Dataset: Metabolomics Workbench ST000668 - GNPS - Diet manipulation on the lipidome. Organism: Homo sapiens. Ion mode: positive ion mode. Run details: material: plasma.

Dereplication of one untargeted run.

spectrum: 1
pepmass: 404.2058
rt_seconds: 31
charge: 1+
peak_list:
  - [387.181, 999, "C22H27O6+ (NH3 lost)"]
  - [105.070, 488, "C8H9+"]
  - [121.065, 415, "C8H9O+"]
  - [267.122, 164, "C14H19O5+"]
  - [404.206, 160, "precursor"]
  - [147.065, 77, "C6H11O4+"]
  - [129.054, 65, "C6H9O3+"]
  - [69.035, 49]
  - [93.071, 33]
  - [369.170, 28]
  - [281.102, 27]
  - [119.049, 22]
Likely formula C22H26O6 ([M+NH4]+, ion C22H30NO6+). Confidence 0.99.
Candidates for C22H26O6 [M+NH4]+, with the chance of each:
0.47 Cc1ccc(C2OC3COC(c4ccc(C)cc4)OC3C(C(O)CO)O2)cc1
0.06 Cc1cccc(C2OC3COC(c4cccc(C)c4)OC3C(C(O)CO)O2)c1
0.05 Cc1ccccc1C1OC2COC(c3ccccc3C)OC2C(C(O)CO)O1
0.04 Cc1ccc(C2OCC(C3OC(c4ccc(C)cc4)OC3C(O)CO)O2)cc1
0.38 something else

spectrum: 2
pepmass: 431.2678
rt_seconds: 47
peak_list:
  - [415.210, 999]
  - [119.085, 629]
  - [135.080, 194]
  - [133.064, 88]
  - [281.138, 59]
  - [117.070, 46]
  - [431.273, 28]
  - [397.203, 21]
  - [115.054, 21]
No annotation.

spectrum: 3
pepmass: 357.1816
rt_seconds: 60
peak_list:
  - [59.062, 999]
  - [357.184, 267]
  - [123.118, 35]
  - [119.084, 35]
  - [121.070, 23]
Not annotated.

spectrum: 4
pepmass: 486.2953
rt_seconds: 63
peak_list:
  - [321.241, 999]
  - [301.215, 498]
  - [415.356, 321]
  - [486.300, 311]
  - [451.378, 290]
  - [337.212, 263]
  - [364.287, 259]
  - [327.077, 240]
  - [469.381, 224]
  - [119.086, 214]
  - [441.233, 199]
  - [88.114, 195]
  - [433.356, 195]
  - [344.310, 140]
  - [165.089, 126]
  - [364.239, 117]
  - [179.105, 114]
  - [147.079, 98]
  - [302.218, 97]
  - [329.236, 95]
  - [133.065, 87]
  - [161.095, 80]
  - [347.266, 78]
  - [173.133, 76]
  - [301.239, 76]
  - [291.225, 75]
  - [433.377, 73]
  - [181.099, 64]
Unassigned.

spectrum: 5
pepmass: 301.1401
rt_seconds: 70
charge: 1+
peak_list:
  - [149.023, 999, "C8H5O3+"]
  - [301.140, 929, "precursor"]
  - [191.070, 192, "C11H11O3+"]
  - [284.215, 117]
  - [209.074, 101]
  - [284.227, 59]
  - [241.027, 36]
The ion is C16H22NaO4+. May be an in-source fragment. Confidence 1.00.

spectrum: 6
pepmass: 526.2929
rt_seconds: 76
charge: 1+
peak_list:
  - [526.290, 999, "precursor"]
  - [501.294, 600]
  - [385.272, 412, "C25H37O3+"]
  - [491.324, 213]
  - [249.112, 201, "C14H17O4+"]
  - [488.301, 190]
  - [508.277, 135]
  - [482.323, 115]
  - [398.326, 93]
  - [491.369, 76]
  - [309.169, 72]
  - [482.202, 70]
  - [488.358, 66]
  - [291.160, 64, "C17H23O4+"]
  - [398.200, 59]
  - [184.071, 58]
  - [467.270, 50]
  - [501.392, 48]
  - [231.100, 47]
  - [501.367, 38]
  - [337.269, 38]
  - [471.276, 37]
  - [425.228, 36]
  - [471.327, 35]
  - [354.280, 34, "C24H36NO+"]
  - [415.214, 32]
  - [456.242, 32]
  - [456.285, 28, "C24H43NO5P+ (C3H2O2 lost)"]
Level 4: C27H45NO7P+.

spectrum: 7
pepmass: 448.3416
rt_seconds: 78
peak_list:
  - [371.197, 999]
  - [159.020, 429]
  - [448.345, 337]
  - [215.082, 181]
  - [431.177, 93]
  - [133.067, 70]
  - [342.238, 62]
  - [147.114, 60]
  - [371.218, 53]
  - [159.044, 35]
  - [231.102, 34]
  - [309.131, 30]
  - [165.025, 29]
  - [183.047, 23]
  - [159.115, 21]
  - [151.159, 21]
Unknown.

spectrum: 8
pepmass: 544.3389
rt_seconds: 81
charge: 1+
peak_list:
  - [544.337, 999, "precursor"]
  - [184.073, 309, "C5H15NO4P+"]
  - [526.328, 104, "C28H49NO6P+ (H2O lost)"]
  - [104.108, 49, "C5H14NO+"]
  - [523.347, 29]
  - [520.338, 18]
  - [542.598, 12]
  - [124.999, 11]
  - [485.252, 10]
  - [86.097, 7]
[M+H]+ of LPC 20:4, C28H50NO7P (rule-based lipid annotation).

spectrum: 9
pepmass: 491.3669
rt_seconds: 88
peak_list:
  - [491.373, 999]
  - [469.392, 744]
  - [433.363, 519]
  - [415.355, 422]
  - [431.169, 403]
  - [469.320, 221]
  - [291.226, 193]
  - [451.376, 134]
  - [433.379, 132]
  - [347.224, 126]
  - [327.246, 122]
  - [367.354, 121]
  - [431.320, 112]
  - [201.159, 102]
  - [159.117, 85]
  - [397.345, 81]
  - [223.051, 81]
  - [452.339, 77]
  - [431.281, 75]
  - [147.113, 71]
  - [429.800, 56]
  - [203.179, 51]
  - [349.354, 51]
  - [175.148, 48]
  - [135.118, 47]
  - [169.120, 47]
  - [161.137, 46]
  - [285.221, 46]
Unknown.

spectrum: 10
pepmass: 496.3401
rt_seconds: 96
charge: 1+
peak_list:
  - [496.337, 999, "precursor"]
  - [184.073, 695, "C5H15NO4P+"]
  - [478.328, 323, "C24H49NO6P+ (H2O lost)"]
  - [104.108, 96, "C5H14NO+"]
  - [313.273, 52, "C19H37O3+"]
  - [125.000, 45, "C2H6O4P+"]
  - [494.754, 33]
  - [86.098, 24]
  - [258.109, 19]
  - [419.254, 16]
Level 3: LPC 16:0 | C24H50NO7P | [M+H]+.

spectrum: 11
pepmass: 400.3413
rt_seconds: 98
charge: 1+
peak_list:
  - [400.341, 999, "precursor"]
  - [85.029, 251, "C4H5O2+"]
  - [119.088, 117]
  - [60.083, 104]
  - [341.268, 59, "C20H37O4+ (C3H9N lost)"]
  - [144.102, 51, "C7H14NO2+"]
  - [133.078, 49]
  - [97.101, 21, "C7H13+"]
  - [239.229, 17]
Lipid: CAR 16:0 (C23H45NO4, [M+H]+).

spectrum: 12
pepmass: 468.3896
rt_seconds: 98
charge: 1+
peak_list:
  - [468.389, 999, "precursor"]
  - [283.175, 956, "C12H27O7+"]
  - [133.085, 311]
  - [400.339, 282, "C23H46NO4+ (CH8O3 lost)"]
  - [451.361, 202, "C24H51O7+ (NH3 lost)"]
  - [177.112, 120]
  - [89.060, 100]
  - [239.148, 30]
  - [195.122, 26]
The ion is C24H54NO7+. Confidence 1.00.

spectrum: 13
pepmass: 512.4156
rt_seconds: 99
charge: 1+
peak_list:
  - [512.415, 999, "precursor"]
  - [327.201, 551, "C14H31O8+"]
  - [497.342, 377]
  - [133.085, 149, "C6H13O3+"]
  - [495.387, 98, "C26H55O8+ (NH3 lost)"]
  - [184.072, 73, "C9H12O4+•"]
  - [479.331, 65]
  - [177.111, 64, "C8H17O4+"]
  - [89.060, 58, "C4H9O2+"]
  - [502.348, 48]
  - [443.275, 22]
  - [185.076, 21]
  - [283.174, 19]
  - [221.136, 16]
  - [239.148, 16]
  - [314.276, 13]
Likely formula C26H54O8 ([M+NH4]+, ion C26H58NO8+). Confidence 0.92.
Candidates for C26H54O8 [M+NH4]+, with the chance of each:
0.18 Dodecylheptaglycol, CCCCCCCCCCCCOCCOCCOCCOCCOCCOCCOCCO
0.07 CCCCCCCCCCC(C)OCCOCCOCCOCCOCCOCCOCCO (in silico)
0.06 CCCCCCCC(CCCC)OCCOCCOCCOCCOCCOCCOCCO
0.69 something else

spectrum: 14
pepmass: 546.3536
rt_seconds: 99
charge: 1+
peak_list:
  - [546.354, 999, "precursor"]
  - [518.320, 234, "C26H49NO7P+ (C2H4 lost)"]
  - [534.293, 201]
  - [184.072, 185, "C5H15NO4P+"]
  - [459.246, 174]
  - [528.342, 56, "C28H51NO6P+ (H2O lost)"]
  - [475.222, 39]
  - [104.107, 27, "C5H14NO+"]
  - [534.346, 19]
  - [512.414, 15]
  - [313.273, 13, "C19H37O3+"]
  - [125.000, 8]
  - [544.608, 6]
Level 3: LPC 20:3 | C28H52NO7P | [M+H]+.

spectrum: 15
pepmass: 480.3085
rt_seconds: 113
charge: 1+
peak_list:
  - [480.306, 999, "precursor"]
  - [339.288, 658, "C21H39O3+"]
  - [325.213, 249, "C15H34O5P+"]
  - [462.296, 158, "C23H45NO6P+ (H2O lost)"]
  - [184.073, 65, "C5H15NO4P+"]
  - [125.001, 58]
  - [419.252, 56]
  - [308.296, 46, "C20H38NO+"]
  - [62.062, 41]
  - [265.246, 38]
  - [240.097, 37]
  - [216.064, 33]
  - [181.024, 31]
  - [155.009, 23]
  - [121.100, 19]
  - [181.037, 17]
  - [104.104, 17]
  - [142.029, 16]
  - [338.230, 16]
  - [55.060, 14]
  - [247.240, 13]
The ion is C23H47NO7P+. Confidence 1.00.

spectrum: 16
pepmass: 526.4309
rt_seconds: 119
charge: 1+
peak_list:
  - [526.429, 999, "precursor"]
  - [327.201, 509, "C14H31O8+"]
  - [133.086, 118]
  - [509.402, 83, "C27H57O8+ (NH3 lost)"]
  - [177.111, 53]
  - [502.324, 42]
  - [89.061, 42]
  - [283.174, 18]
  - [443.252, 17]
  - [221.138, 14]
  - [239.148, 12]
Likely formula C27H56O8 ([M+NH4]+, ion C27H60NO8+). Confidence 0.91.

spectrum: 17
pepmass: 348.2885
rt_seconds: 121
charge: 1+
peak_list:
  - [303.230, 999, "C20H31O2+ (C2H7N lost)"]
  - [348.288, 285, "precursor"]
  - [285.221, 189, "C20H29O+ (C2H9NO lost)"]
  - [336.323, 159]
  - [267.209, 106, "C20H27+ (C2H11NO2 lost)"]
  - [151.097, 91]
  - [175.146, 84]
  - [169.100, 78, "C13H13+"]
  - [131.083, 78]
  - [319.292, 73]
  - [145.099, 72]
  - [183.116, 50, "C14H15+"]
  - [189.162, 49]
  - [243.208, 43]
  - [201.127, 40]
  - [141.069, 38]
  - [159.117, 38]
  - [161.132, 35]
  - [133.102, 34]
  - [231.174, 33]
  - [235.149, 33]
  - [187.108, 31]
  - [173.132, 31]
  - [197.136, 31]
  - [135.079, 30]
  - [159.080, 30]
  - [155.082, 28]
  - [257.185, 27]
The ion is C22H38NO2+. Confidence 0.99.

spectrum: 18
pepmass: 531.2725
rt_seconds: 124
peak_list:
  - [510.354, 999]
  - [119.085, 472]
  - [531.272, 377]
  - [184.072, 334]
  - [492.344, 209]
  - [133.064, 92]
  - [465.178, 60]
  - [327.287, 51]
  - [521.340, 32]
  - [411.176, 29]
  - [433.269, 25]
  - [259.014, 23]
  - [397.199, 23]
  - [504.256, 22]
Not annotated.

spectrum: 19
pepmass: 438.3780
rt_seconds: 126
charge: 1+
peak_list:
  - [239.149, 999, "C10H23O6+"]
  - [438.379, 641, "precursor"]
  - [421.352, 321, "C23H49O6+ (NH3 lost)"]
  - [133.086, 230]
  - [89.061, 106]
  - [352.321, 75, "C22H42NO2+ (CH10O4 lost)"]
  - [177.111, 53]
  - [335.294, 47, "C22H39O2+"]
  - [195.123, 25]
  - [151.096, 24]
Likely formula C23H48O6 ([M+NH4]+, ion C23H52NO6+). Confidence 0.98.
Candidates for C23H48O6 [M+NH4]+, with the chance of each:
0.20 2-[2-[2-[2-(2-tridecoxyethoxy)ethoxy]ethoxy]ethoxy]ethanol, CCCCCCCCCCCCCOCCOCCOCCOCCOCCO
0.08 CCCCCCCCCCCC(C)OCCOCCOCCOCCOCCO (in silico)
0.03 CC(C)CC(C)CCCC(C)CCOCCOCCOCCOCCOCCO
0.69 something else

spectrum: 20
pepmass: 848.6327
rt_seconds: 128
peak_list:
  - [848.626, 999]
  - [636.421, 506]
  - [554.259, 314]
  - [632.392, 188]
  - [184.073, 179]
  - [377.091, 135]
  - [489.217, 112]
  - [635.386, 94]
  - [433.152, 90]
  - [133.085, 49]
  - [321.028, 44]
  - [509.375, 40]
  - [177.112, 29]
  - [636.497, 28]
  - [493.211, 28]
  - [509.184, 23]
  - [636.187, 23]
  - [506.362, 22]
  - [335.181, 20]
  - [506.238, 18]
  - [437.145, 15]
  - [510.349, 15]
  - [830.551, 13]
Unknown.
